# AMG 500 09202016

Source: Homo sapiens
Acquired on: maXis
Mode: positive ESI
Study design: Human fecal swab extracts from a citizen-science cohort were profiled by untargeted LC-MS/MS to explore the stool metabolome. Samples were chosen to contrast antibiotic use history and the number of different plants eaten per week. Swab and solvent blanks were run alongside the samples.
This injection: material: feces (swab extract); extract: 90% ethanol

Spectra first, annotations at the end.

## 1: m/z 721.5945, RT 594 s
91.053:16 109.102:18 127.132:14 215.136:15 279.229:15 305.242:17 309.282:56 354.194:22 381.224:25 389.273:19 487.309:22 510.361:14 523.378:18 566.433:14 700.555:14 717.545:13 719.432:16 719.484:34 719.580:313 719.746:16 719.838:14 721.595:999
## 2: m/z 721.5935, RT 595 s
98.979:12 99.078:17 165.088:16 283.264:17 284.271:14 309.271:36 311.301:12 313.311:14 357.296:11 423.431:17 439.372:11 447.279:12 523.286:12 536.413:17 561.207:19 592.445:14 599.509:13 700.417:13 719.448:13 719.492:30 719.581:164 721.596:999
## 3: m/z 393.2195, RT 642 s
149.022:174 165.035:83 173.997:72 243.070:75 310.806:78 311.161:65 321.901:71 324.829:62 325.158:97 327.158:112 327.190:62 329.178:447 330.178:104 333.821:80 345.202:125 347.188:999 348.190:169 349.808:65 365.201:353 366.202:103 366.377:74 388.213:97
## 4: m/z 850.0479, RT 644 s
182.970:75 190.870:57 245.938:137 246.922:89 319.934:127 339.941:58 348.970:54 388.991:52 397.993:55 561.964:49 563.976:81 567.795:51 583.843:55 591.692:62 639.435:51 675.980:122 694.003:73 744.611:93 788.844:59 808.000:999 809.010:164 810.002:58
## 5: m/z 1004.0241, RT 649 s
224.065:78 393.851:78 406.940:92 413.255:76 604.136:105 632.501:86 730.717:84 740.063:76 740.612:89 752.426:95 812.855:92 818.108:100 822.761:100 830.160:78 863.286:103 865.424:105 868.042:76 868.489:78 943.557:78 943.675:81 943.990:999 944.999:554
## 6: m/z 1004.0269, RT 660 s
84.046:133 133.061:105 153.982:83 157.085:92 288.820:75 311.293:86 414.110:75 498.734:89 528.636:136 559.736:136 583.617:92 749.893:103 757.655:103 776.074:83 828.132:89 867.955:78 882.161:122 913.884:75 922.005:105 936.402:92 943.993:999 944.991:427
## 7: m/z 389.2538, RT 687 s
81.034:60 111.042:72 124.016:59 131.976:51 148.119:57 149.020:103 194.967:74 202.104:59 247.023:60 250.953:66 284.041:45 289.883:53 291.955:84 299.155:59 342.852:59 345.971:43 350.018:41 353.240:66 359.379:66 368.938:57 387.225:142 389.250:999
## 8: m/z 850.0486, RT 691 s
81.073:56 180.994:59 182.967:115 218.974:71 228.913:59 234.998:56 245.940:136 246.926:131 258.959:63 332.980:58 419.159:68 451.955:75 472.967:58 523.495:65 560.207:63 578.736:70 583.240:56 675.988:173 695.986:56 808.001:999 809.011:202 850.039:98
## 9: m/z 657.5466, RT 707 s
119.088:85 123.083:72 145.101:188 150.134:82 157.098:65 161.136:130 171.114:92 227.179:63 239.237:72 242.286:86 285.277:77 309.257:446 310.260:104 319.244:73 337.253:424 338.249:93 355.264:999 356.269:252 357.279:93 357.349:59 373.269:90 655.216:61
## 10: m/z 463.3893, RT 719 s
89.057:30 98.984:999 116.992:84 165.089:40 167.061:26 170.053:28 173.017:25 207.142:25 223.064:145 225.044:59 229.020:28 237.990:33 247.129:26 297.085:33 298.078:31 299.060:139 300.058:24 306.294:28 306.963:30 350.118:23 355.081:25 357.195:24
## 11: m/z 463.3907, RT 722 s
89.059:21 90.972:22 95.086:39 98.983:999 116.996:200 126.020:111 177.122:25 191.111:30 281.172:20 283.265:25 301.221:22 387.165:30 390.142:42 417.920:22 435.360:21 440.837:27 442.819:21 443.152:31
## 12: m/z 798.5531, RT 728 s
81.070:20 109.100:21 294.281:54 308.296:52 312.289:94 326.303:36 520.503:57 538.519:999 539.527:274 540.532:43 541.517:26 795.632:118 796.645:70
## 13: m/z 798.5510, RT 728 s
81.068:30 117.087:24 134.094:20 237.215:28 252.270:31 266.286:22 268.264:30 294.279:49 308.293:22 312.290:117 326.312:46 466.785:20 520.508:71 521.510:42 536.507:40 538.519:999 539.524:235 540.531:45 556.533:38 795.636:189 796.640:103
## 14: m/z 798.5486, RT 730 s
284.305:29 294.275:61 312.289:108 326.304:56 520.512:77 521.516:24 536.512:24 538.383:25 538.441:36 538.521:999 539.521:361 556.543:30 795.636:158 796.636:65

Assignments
1 (721.5945): No confident match or formula.
2 (721.5935): Unknown.
3 (393.2195): Not annotated.
4 (850.0479): Unassigned.
5 (1004.0241): Not annotated.
6 (1004.0269): No annotation.
7 (389.2538): Unknown.
8 (850.0486): Unassigned.
9 (657.5466): Composition C42H73O5+; not identified further. Confidence 0.94.
Peaks:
m/z 145.101 C11H13+
m/z 227.179 C17H23+
m/z 239.237 C16H31O+
m/z 309.257 C23H33+
m/z 337.253 C24H33O+
m/z 355.264 C24H35O2+
m/z 357.279 C24H37O2+
10 (463.3893): No confident match or formula.
11 (463.3907): Unknown.
12 (798.5531): Likely formula C40H80NO12P ([M+H]+, ion C40H81NO12P+). Class: Sphingolipids. Confidence 0.94.
Peaks:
m/z 308.296 C20H38NO+
m/z 312.289 C19H38NO2+
m/z 538.519 C34H68NO3+
13 (798.5510): Likely formula C40H80NO12P ([M+H]+, ion C40H81NO12P+). Confidence 0.92.
Peaks:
m/z 294.279 C19H36NO+
m/z 312.290 C19H38NO2+
m/z 520.508 C34H66NO2+
m/z 538.519 C34H68NO3+
14 (798.5486): Likely formula C40H80NO12P ([M+H]+, ion C40H81NO12P+).
Peaks:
m/z 312.289 C19H38NO2+
m/z 326.304 C20H40NO2+
m/z 538.521 C34H68NO3+
